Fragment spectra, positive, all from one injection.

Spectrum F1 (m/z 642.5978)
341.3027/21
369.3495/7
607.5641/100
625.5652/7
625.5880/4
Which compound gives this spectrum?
Tentative composition C39H80NO5+. Retention 8.9 min.
Peak formulas, by exact mass: 607.5641 C39H75O4+ (loss of H2O + NH3)

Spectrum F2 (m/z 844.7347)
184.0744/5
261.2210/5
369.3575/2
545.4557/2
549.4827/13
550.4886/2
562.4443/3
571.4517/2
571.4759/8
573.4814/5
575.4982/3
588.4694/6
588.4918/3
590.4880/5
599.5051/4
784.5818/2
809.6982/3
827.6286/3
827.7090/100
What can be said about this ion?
Likely formula C53H94O6 ([M+NH4]+, ion C53H98NO6+). Likely class: Glycerolipids. Retention 9.0 min.
Peak formulas, by exact mass: 827.7090 C53H95O6+ (loss of NH3) | 599.5051 C39H67O4+ | 571.4759 C37H63O4+ | 261.2210 C18H29O+

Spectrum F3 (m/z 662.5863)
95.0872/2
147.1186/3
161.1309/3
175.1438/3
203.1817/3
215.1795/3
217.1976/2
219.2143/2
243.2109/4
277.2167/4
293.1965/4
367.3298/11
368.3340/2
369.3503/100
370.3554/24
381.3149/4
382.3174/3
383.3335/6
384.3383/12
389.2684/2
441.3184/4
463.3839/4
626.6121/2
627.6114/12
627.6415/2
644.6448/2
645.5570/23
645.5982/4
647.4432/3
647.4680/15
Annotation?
[M+NH4]+ of CE 18:4, C45H72O2 (rule-based lipid annotation). Retention 9.0 min.
Peak formulas, by exact mass: 645.5570 C45H73O2+ (loss of NH3) | 384.3383 C27H44O+• | 383.3335 C27H43O+ | 369.3503 C27H45+

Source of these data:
Organism or sample type: Rattus norvegicus
Study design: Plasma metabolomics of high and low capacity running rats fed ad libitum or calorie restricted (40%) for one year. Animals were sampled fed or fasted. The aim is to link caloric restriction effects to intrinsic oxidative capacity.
Run details: feeding state: Fast; treatment: ad libitum feeding; time: 52 weeks of diet; genotype: low capacity runner; material: plasma; method: reversed phase LC-QTOF
Title: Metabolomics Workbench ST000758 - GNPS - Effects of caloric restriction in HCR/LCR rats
